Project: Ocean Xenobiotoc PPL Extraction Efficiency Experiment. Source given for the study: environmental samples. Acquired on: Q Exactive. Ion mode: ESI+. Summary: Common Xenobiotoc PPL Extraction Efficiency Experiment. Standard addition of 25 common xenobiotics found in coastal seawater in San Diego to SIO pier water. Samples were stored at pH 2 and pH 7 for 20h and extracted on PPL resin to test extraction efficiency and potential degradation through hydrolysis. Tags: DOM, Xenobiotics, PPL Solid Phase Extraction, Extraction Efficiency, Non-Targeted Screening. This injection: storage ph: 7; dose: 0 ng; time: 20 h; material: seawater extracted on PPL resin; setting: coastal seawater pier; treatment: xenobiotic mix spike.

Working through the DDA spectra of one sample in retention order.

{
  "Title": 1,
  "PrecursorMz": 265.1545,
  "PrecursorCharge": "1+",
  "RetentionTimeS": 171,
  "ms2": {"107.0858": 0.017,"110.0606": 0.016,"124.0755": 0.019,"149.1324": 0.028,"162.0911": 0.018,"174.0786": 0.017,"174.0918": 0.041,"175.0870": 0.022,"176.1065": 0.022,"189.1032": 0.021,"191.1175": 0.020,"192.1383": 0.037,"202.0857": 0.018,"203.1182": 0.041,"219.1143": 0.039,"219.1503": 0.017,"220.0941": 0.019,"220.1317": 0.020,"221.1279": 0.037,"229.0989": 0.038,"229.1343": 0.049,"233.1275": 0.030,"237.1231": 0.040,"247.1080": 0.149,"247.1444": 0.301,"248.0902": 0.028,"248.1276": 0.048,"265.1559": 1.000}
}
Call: Ion formula C14H21N2O3+; adduct and structure open.
Fragment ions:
  107.0858 C8H11+
  110.0606 C6H8NO+
  124.0755 C7H10NO+
  149.1324 C11H17+
  162.0911 C10H12NO+
  174.0918 C11H12NO+ (loss of C3H9NO2)
  175.0870 C10H11N2O+ (loss of C4H10O2)
  176.1065 C11H14NO+ (loss of C3H7NO2)
  189.1032 C11H13N2O+ (loss of C3H8O2)
  191.1175 C11H15N2O+ (loss of C3H6O2)
  192.1383 C12H18NO+ (loss of C2H3NO2)
  203.1182 C12H15N2O+ (loss of C2H6O2)
  219.1503 C13H19N2O+ (loss of CH2O2)
  229.1343 C14H17N2O+ (loss of 2 H2O)
  237.1231 C12H17N2O3+ (loss of C2H4)
  247.1444 C14H19N2O2+ (loss of H2O)
  265.1559 C14H21N2O3+ (precursor)

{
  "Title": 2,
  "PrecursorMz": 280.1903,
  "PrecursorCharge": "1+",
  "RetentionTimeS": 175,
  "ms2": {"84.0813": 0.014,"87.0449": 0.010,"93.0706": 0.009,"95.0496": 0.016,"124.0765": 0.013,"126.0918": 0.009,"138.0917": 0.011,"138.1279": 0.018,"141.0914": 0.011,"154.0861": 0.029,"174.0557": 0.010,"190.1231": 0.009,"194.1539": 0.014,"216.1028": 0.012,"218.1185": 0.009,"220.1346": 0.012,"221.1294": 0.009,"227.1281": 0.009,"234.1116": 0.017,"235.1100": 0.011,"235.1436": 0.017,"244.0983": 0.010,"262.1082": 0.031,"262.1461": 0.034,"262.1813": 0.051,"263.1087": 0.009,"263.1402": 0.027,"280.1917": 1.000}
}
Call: Ion formula C16H26NO3+; adduct and structure open.
Fragment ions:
  84.0813 C5H10N+
  87.0449 C4H7O2+
  93.0706 C7H9+
  95.0496 C6H7O+
  124.0765 C7H10NO+
  126.0918 C7H12NO+
  138.0917 C8H12NO+
  138.1279 C9H16N+
  141.0914 C8H13O2+
  154.0861 C8H12NO2+
  190.1231 C12H16NO+ (loss of C4H10O2)
  194.1539 C12H20NO+ (loss of C4H6O2)
  218.1185 C13H16NO2+ (loss of C3H10O)
  220.1346 C13H18NO2+ (loss of C3H8O)
  262.1813 C16H24NO2+ (loss of H2O)
  280.1917 C16H26NO3+ (precursor)

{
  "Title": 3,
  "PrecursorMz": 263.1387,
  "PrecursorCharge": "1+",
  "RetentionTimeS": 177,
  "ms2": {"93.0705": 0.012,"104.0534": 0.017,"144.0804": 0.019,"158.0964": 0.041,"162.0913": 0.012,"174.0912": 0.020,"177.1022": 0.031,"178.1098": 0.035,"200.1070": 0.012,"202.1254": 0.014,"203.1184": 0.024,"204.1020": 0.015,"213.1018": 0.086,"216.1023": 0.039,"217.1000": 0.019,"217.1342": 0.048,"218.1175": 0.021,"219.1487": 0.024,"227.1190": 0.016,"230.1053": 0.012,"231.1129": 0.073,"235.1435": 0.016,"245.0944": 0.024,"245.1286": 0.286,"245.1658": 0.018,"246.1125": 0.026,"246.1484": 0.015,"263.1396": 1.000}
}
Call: Ion formula C14H19N2O3+; adduct and structure open.
Fragment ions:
  93.0705 C7H9+
  144.0804 C10H10N+
  158.0964 C11H12N+
  162.0913 C10H12NO+
  174.0912 C11H12NO+ (loss of C3H7NO2)
  177.1022 C10H13N2O+ (loss of C4H6O2)
  178.1098 C10H14N2O+•
  200.1070 C13H14NO+ (loss of CH5NO2)
  203.1184 C12H15N2O+ (loss of C2H4O2)
  204.1020 C12H14NO2+ (loss of C2H5NO)
  213.1018 C13H13N2O+ (loss of CH6O2)
  216.1023 C13H14NO2+ (loss of CH5NO)
  217.1342 C13H17N2O+ (loss of CH2O2)
  218.1175 C13H16NO2+ (loss of CH3NO)
  227.1190 C14H15N2O+ (loss of 2 H2O)
  231.1129 C13H15N2O2+ (loss of CH4O)
  245.1286 C14H17N2O2+ (loss of H2O)
  246.1125 C14H16NO3+ (loss of NH3)
  263.1396 C14H19N2O3+ (precursor)

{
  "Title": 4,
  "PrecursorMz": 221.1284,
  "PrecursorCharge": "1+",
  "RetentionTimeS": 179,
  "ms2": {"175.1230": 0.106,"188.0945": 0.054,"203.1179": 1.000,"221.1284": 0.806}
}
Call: Likely formula C12H16N2O2 ([M+H]+, ion C12H17N2O2+).
Fragment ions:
  175.1230 C11H15N2+ (loss of CH2O2)
  203.1179 C12H15N2O+ (loss of H2O)
  221.1284 C12H17N2O2+ (precursor)

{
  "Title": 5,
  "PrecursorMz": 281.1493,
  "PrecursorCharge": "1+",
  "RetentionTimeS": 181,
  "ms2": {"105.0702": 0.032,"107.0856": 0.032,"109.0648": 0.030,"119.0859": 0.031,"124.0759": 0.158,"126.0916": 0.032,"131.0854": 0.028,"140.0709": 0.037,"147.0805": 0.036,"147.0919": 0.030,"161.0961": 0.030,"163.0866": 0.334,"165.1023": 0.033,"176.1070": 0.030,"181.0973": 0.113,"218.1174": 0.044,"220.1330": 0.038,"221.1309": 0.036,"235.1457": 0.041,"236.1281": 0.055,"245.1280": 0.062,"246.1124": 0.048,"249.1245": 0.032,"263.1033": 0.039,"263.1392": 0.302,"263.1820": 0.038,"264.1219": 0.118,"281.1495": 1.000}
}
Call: Ion formula C14H21N2O4+; adduct and structure open.
Fragment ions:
  105.0702 C8H9+
  107.0856 C8H11+
  109.0648 C7H9O+
  119.0859 C9H11+
  124.0759 C7H10NO+
  126.0916 C7H12NO+
  131.0854 C10H11+
  140.0709 C7H10NO2+
  147.0805 C10H11O+
  147.0919 C9H11N2+
  161.0961 C11H13O+
  163.0866 C9H11N2O+
  165.1023 C9H13N2O+
  176.1070 C11H14NO+
  181.0973 C9H13N2O2+
  218.1174 C13H16NO2+ (loss of CH5NO2)
  220.1330 C13H18NO2+ (loss of CH3NO2)
  235.1457 C13H19N2O2+ (loss of CH2O2)
  236.1281 C13H18NO3+ (loss of CH3NO)
  246.1124 C14H16NO3+ (loss of H2O + NH3)
  249.1245 C13H17N2O3+ (loss of CH4O)
  263.1392 C14H19N2O3+ (loss of H2O)
  281.1495 C14H21N2O4+ (precursor)

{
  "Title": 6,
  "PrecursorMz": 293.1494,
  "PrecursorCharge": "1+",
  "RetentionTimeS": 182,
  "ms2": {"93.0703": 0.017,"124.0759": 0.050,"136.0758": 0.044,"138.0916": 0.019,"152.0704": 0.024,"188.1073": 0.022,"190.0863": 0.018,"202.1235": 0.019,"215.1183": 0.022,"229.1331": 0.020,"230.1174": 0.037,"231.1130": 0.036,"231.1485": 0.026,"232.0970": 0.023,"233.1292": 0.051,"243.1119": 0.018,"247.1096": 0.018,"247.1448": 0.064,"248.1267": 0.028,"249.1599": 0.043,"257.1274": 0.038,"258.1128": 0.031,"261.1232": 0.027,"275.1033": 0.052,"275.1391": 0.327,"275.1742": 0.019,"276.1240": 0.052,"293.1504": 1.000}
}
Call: Ion formula C15H21N2O4+; adduct and structure open.
Fragment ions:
  93.0703 C7H9+
  124.0759 C7H10NO+
  136.0758 C8H10NO+
  138.0916 C8H12NO+
  152.0704 C8H10NO2+
  188.1073 C12H14NO+
  190.0863 C11H12NO2+
  202.1235 C13H16NO+ (loss of C2H5NO3)
  215.1183 C13H15N2O+ (loss of C2H6O3)
  229.1331 C14H17N2O+ (loss of CH2O2 + H2O)
  230.1174 C14H16NO2+ (loss of CH5NO2)
  231.1130 C13H15N2O2+ (loss of C2H6O2)
  232.0970 C13H14NO3+ (loss of C2H7NO)
  233.1292 C13H17N2O2+ (loss of C2H4O2)
  247.1448 C14H19N2O2+ (loss of CH2O2)
  249.1599 C14H21N2O2+ (loss of CO2)
  258.1128 C15H16NO3+ (loss of H2O + NH3)
  261.1232 C14H17N2O3+ (loss of CH4O)
  275.1391 C15H19N2O3+ (loss of H2O)
  276.1240 C15H18NO4+ (loss of NH3)
  293.1504 C15H21N2O4+ (precursor)

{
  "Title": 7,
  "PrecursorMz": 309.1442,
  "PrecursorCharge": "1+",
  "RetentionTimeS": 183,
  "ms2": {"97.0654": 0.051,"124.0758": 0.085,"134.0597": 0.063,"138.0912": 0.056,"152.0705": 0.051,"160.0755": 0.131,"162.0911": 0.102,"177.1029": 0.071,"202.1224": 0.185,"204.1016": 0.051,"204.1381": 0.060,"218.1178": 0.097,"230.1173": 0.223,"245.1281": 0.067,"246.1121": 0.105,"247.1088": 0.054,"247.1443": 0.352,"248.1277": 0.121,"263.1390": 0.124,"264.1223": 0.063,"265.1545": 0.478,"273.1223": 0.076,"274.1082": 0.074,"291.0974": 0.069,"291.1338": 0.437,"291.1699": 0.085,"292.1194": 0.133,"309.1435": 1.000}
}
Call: Ion formula C15H21N2O5+; adduct and structure open.
Fragment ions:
  97.0654 C6H9O+
  124.0758 C7H10NO+
  134.0597 C8H8NO+
  138.0912 C8H12NO+
  152.0705 C8H10NO2+
  160.0755 C10H10NO+
  162.0911 C10H12NO+
  177.1029 C10H13N2O+
  202.1224 C13H16NO+
  204.1016 C12H14NO2+
  204.1381 C13H18NO+
  218.1178 C13H16NO2+ (loss of C2H5NO3)
  230.1173 C14H16NO2+ (loss of CH5NO3)
  245.1281 C14H17N2O2+ (loss of CH2O2 + H2O)
  246.1121 C14H16NO3+ (loss of CH5NO2)
  247.1088 C13H15N2O3+ (loss of C2H6O2)
  247.1443 C14H19N2O2+ (loss of CH2O3)
  263.1390 C14H19N2O3+ (loss of CH2O2)
  265.1545 C14H21N2O3+ (loss of CO2)
  274.1082 C15H16NO4+ (loss of H2O + NH3)
  291.1338 C15H19N2O4+ (loss of H2O)
  292.1194 C15H18NO5+ (loss of NH3)
  309.1435 C15H21N2O5+ (precursor)

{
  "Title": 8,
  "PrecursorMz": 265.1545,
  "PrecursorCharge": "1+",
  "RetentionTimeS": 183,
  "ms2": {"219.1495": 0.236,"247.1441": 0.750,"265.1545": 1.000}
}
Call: Ion formula C14H21N2O3+; adduct and structure open.
Fragment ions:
  219.1495 C13H19N2O+ (loss of CH2O2)
  247.1441 C14H19N2O2+ (loss of H2O)
  265.1545 C14H21N2O3+ (precursor)

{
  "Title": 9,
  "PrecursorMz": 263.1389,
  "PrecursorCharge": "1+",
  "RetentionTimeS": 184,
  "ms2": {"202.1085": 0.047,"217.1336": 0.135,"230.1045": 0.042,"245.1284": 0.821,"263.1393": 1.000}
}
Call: Ion formula C14H19N2O3+; adduct and structure open.
Fragment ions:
  217.1336 C13H17N2O+ (loss of CH2O2)
  245.1284 C14H17N2O2+ (loss of H2O)
  263.1393 C14H19N2O3+ (precursor)

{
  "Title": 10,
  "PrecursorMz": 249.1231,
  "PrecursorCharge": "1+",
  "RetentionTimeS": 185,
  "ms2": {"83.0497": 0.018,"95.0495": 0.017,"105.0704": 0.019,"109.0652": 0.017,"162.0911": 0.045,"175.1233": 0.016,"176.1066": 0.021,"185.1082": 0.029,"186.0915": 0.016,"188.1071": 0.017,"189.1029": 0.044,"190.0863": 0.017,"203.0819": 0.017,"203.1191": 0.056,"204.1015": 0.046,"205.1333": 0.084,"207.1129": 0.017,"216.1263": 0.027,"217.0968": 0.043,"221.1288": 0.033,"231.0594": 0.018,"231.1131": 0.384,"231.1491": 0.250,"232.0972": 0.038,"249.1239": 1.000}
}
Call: Ion formula C13H17N2O3+; adduct and structure open.
Fragment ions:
  83.0497 C5H7O+
  95.0495 C6H7O+
  105.0704 C8H9+
  109.0652 C7H9O+
  162.0911 C10H12NO+ (loss of C3H5NO2)
  175.1233 C11H15N2+ (loss of C2H2O3)
  176.1066 C11H14NO+ (loss of C2H3NO2)
  185.1082 C12H13N2+ (loss of CH2O2 + H2O)
  186.0915 C12H12NO+ (loss of CH5NO2)
  188.1071 C12H14NO+ (loss of CH3NO2)
  189.1029 C11H13N2O+ (loss of C2H4O2)
  190.0863 C11H12NO2+ (loss of C2H5NO)
  203.0819 C11H11N2O2+ (loss of C2H6O)
  203.1191 C12H15N2O+ (loss of CH2O2)
  204.1015 C12H14NO2+ (loss of CH3NO)
  205.1333 C12H17N2O+ (loss of CO2)
  207.1129 C11H15N2O2+ (loss of C2H2O)
  217.0968 C12H13N2O2+ (loss of CH4O)
  221.1288 C12H17N2O2+ (loss of CO)
  231.1131 C13H15N2O2+ (loss of H2O)
  232.0972 C13H14NO3+ (loss of NH3)
  249.1239 C13H17N2O3+ (precursor)

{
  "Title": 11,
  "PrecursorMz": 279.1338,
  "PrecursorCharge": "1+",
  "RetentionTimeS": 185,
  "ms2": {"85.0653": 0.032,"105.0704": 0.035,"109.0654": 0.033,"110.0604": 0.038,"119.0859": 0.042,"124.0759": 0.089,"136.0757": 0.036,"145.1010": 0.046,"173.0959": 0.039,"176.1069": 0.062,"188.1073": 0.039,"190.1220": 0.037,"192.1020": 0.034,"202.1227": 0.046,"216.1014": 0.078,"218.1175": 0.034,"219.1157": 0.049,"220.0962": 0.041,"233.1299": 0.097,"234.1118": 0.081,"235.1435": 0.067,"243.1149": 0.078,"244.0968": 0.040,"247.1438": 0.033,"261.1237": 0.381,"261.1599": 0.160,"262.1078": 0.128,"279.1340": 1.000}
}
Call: Ion formula C14H19N2O4+; adduct and structure open.
Fragment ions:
  85.0653 C5H9O+
  105.0704 C8H9+
  109.0654 C7H9O+
  110.0604 C6H8NO+
  119.0859 C9H11+
  124.0759 C7H10NO+
  136.0757 C8H10NO+
  145.1010 C11H13+
  173.0959 C12H13O+
  176.1069 C11H14NO+
  188.1073 C12H14NO+ (loss of C2H5NO3)
  192.1020 C11H14NO2+ (loss of C3H5NO2)
  202.1227 C13H16NO+ (loss of CH3NO3)
  216.1014 C13H14NO2+ (loss of CH5NO2)
  218.1175 C13H16NO2+ (loss of CH3NO2)
  233.1299 C13H17N2O2+ (loss of CH2O2)
  244.0968 C14H14NO3+ (loss of H2O + NH3)
  261.1237 C14H17N2O3+ (loss of H2O)
  262.1078 C14H16NO4+ (loss of NH3)
  279.1340 C14H19N2O4+ (precursor)

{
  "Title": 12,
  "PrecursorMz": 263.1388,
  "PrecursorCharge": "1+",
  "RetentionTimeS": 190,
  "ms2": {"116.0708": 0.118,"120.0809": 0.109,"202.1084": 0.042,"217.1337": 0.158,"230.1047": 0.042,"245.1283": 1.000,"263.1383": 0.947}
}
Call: Ion formula C14H19N2O3+; adduct and structure open.
Fragment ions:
  116.0708 C5H10NO2+
  120.0809 C8H10N+
  217.1337 C13H17N2O+ (loss of CH2O2)
  245.1283 C14H17N2O2+ (loss of H2O)
  263.1383 C14H19N2O3+ (precursor)

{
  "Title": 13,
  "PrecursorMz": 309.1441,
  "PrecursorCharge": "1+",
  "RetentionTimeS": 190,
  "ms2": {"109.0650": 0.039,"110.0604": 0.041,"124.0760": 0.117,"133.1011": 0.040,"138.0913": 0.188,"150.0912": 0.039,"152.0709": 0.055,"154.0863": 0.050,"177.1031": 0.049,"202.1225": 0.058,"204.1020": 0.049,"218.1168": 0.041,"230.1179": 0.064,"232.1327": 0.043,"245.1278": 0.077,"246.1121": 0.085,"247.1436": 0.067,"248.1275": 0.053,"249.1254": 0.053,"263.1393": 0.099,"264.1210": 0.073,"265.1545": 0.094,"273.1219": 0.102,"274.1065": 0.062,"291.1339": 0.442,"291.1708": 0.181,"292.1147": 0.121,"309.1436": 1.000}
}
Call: Ion formula C15H21N2O5+; adduct and structure open.
Fragment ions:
  109.0650 C7H9O+
  110.0604 C6H8NO+
  124.0760 C7H10NO+
  138.0913 C8H12NO+
  150.0912 C9H12NO+
  152.0709 C8H10NO2+
  154.0863 C8H12NO2+
  177.1031 C10H13N2O+
  202.1225 C13H16NO+
  204.1020 C12H14NO2+
  230.1179 C14H16NO2+ (loss of CH5NO3)
  246.1121 C14H16NO3+ (loss of CH5NO2)
  263.1393 C14H19N2O3+ (loss of CH2O2)
  265.1545 C14H21N2O3+ (loss of CO2)
  291.1339 C15H19N2O4+ (loss of H2O)
  309.1436 C15H21N2O5+ (precursor)

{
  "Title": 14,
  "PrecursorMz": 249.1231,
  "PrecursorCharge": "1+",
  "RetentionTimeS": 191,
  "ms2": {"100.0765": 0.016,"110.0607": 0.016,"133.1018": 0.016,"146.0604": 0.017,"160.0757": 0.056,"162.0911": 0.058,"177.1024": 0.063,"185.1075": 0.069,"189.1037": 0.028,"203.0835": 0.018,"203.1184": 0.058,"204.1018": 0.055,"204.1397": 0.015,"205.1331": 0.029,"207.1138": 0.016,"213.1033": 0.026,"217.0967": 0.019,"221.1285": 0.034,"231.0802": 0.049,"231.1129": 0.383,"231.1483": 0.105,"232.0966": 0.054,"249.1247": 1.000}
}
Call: Ion formula C13H17N2O3+; adduct and structure open.
Fragment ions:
  100.0765 C5H10NO+
  110.0607 C6H8NO+
  146.0604 C9H8NO+
  160.0757 C10H10NO+ (loss of C3H7NO2)
  162.0911 C10H12NO+ (loss of C3H5NO2)
  177.1024 C10H13N2O+ (loss of C3H4O2)
  185.1075 C12H13N2+ (loss of CH2O2 + H2O)
  189.1037 C11H13N2O+ (loss of C2H4O2)
  203.1184 C12H15N2O+ (loss of CH2O2)
  204.1018 C12H14NO2+ (loss of CH3NO)
  205.1331 C12H17N2O+ (loss of CO2)
  207.1138 C11H15N2O2+ (loss of C2H2O)
  213.1033 C13H13N2O+ (loss of 2 H2O)
  217.0967 C12H13N2O2+ (loss of CH4O)
  221.1285 C12H17N2O2+ (loss of CO)
  231.1129 C13H15N2O2+ (loss of H2O)
  232.0966 C13H14NO3+ (loss of NH3)
  249.1247 C13H17N2O3+ (precursor)

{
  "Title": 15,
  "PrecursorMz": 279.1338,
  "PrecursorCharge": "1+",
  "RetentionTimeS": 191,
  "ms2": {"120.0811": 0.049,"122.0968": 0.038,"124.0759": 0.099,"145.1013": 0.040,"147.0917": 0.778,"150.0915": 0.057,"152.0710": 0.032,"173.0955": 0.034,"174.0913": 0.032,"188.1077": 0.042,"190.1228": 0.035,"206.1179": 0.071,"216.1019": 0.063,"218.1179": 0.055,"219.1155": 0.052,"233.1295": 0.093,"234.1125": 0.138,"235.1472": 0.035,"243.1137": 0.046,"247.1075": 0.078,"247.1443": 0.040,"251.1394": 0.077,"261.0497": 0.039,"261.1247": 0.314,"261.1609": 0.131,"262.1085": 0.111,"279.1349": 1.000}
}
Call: Ion formula C14H19N2O4+; adduct and structure open.
Fragment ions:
  120.0811 C8H10N+
  122.0968 C8H12N+
  124.0759 C7H10NO+
  145.1013 C11H13+
  147.0917 C9H11N2+
  150.0915 C9H12NO+
  152.0710 C8H10NO2+
  173.0955 C12H13O+
  174.0913 C11H12NO+
  188.1077 C12H14NO+ (loss of C2H5NO3)
  190.1228 C12H16NO+ (loss of C2H3NO3)
  206.1179 C12H16NO2+ (loss of C2H3NO2)
  216.1019 C13H14NO2+ (loss of CH5NO2)
  218.1179 C13H16NO2+ (loss of CH3NO2)
  233.1295 C13H17N2O2+ (loss of CH2O2)
  234.1125 C13H16NO3+ (loss of CH3NO)
  243.1137 C14H15N2O2+ (loss of 2 H2O)
  247.1075 C13H15N2O3+ (loss of CH4O)
  251.1394 C13H19N2O3+ (loss of CO)
  261.1247 C14H17N2O3+ (loss of H2O)
  262.1085 C14H16NO4+ (loss of NH3)
  279.1349 C14H19N2O4+ (precursor)

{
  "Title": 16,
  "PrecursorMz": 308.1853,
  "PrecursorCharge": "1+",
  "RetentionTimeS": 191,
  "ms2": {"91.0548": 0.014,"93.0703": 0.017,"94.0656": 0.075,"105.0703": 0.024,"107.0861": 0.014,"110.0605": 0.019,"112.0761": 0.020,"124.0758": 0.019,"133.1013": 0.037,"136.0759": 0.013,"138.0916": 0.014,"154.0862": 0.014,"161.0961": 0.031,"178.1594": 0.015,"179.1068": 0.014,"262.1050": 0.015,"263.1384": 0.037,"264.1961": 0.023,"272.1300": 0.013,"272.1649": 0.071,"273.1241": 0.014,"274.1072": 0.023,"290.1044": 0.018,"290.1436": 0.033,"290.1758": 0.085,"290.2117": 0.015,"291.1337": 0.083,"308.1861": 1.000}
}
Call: Ion formula C17H26NO4+; adduct and structure open.
Fragment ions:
  91.0548 C7H7+
  93.0703 C7H9+
  94.0656 C6H8N+
  105.0703 C8H9+
  107.0861 C8H11+
  110.0605 C6H8NO+
  112.0761 C6H10NO+
  124.0758 C7H10NO+
  136.0759 C8H10NO+
  138.0916 C8H12NO+
  154.0862 C8H12NO2+
  161.0961 C11H13O+
  178.1594 C12H20N+
  179.1068 C11H15O2+
  264.1961 C16H26NO2+ (loss of CO2)
  272.1649 C17H22NO2+ (loss of 2 H2O)
  290.1758 C17H24NO3+ (loss of H2O)
  308.1861 C17H26NO4+ (precursor)

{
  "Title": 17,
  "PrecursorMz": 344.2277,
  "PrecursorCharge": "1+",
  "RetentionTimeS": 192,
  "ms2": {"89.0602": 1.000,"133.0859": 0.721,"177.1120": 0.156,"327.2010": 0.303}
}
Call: C14H30O8, seen as [M+NH4]+; assigned to heptaethylene glycol, OCCOCCOCCOCCOCCOCCOCCO.
Structure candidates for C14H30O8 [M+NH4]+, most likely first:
  heptaethylene glycol, OCCOCCOCCOCCOCCOCCOCCO: 0.96
  none of these: 0.04
Fragment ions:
  89.0602 C4H9O2+ (piece *CCOCCO)
  177.1120 C8H17O4+ (piece *CCOCCOCCOCCO)

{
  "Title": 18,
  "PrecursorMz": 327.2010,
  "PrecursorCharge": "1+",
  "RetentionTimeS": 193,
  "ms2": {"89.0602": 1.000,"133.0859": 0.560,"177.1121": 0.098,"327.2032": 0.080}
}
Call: Ion formula C14H31O8+; adduct and structure open.
Fragment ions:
  89.0602 C4H9O2+
  177.1121 C8H17O4+
  327.2032 C14H31O8+ (precursor)

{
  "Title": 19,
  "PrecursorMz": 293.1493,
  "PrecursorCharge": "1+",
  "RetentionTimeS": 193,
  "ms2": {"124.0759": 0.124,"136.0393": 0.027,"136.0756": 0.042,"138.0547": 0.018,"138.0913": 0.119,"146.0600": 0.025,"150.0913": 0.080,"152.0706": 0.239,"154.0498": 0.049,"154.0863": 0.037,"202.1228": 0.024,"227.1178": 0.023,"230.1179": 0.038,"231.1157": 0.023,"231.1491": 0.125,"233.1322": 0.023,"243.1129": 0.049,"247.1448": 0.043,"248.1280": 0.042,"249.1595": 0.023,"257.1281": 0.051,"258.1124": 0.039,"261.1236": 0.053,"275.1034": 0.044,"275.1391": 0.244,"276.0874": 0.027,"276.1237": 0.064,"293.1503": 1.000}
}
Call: Ion formula C15H21N2O4+; adduct and structure open.
Structure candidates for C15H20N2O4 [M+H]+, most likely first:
  Epiderstatin, CC1CC(C)C(O)=NC1=CC(=O)CC1CC(=O)N=C(O)C1: 0.11
  Bripiodionen, CC(C)C1OC(=C2C(=O)C(CC(N)=O)N=C2O)C=CC1C: 0.06
  none of these: 0.83
Fragment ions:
  124.0759 C7H10NO+
  136.0393 C7H6NO2+
  136.0756 C8H10NO+
  138.0547 C7H8NO2+
  138.0913 C8H12NO+
  146.0600 C9H8NO+
  150.0913 C9H12NO+
  152.0706 C8H10NO2+
  154.0498 C7H8NO3+
  154.0863 C8H12NO2+
  202.1228 C13H16NO+ (loss of C2H5NO3)
  227.1178 C14H15N2O+ (loss of CH6O3)
  230.1179 C14H16NO2+ (loss of CH5NO2)
  231.1491 C14H19N2O+ (loss of CH2O3)
  243.1129 C14H15N2O2+ (loss of CH6O2)
  247.1448 C14H19N2O2+ (loss of CH2O2)
  248.1280 C14H18NO3+ (loss of CH3NO)
  249.1595 C14H21N2O2+ (loss of CO2)
  257.1281 C15H17N2O2+ (loss of 2 H2O)
  258.1124 C15H16NO3+ (loss of H2O + NH3)
  261.1236 C14H17N2O3+ (loss of CH4O)
  275.1391 C15H19N2O3+ (loss of H2O)
  276.1237 C15H18NO4+ (loss of NH3)
  293.1503 C15H21N2O4+ (precursor)

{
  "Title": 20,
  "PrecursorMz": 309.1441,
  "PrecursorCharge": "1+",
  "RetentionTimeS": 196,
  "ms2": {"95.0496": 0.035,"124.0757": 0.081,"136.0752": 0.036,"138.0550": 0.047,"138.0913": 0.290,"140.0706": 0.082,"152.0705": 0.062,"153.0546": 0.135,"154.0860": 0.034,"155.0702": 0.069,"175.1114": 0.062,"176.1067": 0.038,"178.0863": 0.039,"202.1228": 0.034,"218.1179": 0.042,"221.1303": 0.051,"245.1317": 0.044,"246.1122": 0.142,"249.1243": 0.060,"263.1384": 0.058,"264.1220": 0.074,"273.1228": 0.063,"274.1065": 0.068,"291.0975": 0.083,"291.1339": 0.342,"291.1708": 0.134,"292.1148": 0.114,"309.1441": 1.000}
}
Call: Ion formula C15H21N2O5+; adduct and structure open.
Fragment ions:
  95.0496 C6H7O+
  124.0757 C7H10NO+
  136.0752 C8H10NO+
  138.0550 C7H8NO2+
  138.0913 C8H12NO+
  140.0706 C7H10NO2+
  152.0705 C8H10NO2+
  153.0546 C8H9O3+
  154.0860 C8H12NO2+
  155.0702 C8H11O3+
  175.1114 C12H15O+
  176.1067 C11H14NO+
  178.0863 C10H12NO2+
  202.1228 C13H16NO+
  218.1179 C13H16NO2+ (loss of C2H5NO3)
  246.1122 C14H16NO3+ (loss of CH5NO2)
  249.1243 C13H17N2O3+ (loss of C2H4O2)
  291.1339 C15H19N2O4+ (loss of H2O)
  309.1441 C15H21N2O5+ (precursor)

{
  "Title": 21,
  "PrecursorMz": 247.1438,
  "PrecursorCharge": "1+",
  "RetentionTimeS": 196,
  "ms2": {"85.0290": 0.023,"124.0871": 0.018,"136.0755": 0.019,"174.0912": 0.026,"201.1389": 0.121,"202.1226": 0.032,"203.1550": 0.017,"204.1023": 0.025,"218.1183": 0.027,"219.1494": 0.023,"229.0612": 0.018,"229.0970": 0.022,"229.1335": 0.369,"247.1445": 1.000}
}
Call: Ion formula C14H19N2O2+; adduct and structure open.
Fragment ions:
  85.0290 C4H5O2+
  136.0755 C8H10NO+
  174.0912 C11H12NO+ (loss of C3H7NO)
  201.1389 C13H17N2+ (loss of CH2O2)
  202.1226 C13H16NO+ (loss of CH3NO)
  203.1550 C13H19N2+ (loss of CO2)
  204.1023 C12H14NO2+ (loss of C2H5N)
  218.1183 C13H16NO2+ (loss of CH3N)
  219.1494 C13H19N2O+ (loss of CO)
  229.1335 C14H17N2O+ (loss of H2O)
  247.1445 C14H19N2O2+ (precursor)

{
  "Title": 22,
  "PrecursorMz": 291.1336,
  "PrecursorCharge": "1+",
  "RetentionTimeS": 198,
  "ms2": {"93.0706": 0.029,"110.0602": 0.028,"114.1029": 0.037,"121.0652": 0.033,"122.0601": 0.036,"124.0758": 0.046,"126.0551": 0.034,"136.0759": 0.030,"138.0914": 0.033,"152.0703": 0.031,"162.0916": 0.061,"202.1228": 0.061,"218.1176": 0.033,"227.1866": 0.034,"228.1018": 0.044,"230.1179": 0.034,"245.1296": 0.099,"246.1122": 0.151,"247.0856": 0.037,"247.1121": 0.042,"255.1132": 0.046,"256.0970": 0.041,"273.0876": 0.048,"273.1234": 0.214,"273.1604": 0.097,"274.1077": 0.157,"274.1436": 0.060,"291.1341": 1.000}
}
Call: Ion formula C15H19N2O4+; adduct and structure open.
Fragment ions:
  93.0706 C7H9+
  110.0602 C6H8NO+
  121.0652 C8H9O+
  122.0601 C7H8NO+
  124.0758 C7H10NO+
  126.0551 C6H8NO2+
  136.0759 C8H10NO+
  138.0914 C8H12NO+
  152.0703 C8H10NO2+
  162.0916 C10H12NO+
  202.1228 C13H16NO+ (loss of C2H3NO3)
  218.1176 C13H16NO2+ (loss of C2H3NO2)
  228.1018 C14H14NO2+ (loss of CH5NO2)
  230.1179 C14H16NO2+ (loss of CH3NO2)
  245.1296 C14H17N2O2+ (loss of CH2O2)
  246.1122 C14H16NO3+ (loss of CH3NO)
  255.1132 C15H15N2O2+ (loss of 2 H2O)
  256.0970 C15H14NO3+ (loss of H2O + NH3)
  273.1234 C15H17N2O3+ (loss of H2O)
  274.1077 C15H16NO4+ (loss of NH3)
  291.1341 C15H19N2O4+ (precursor)
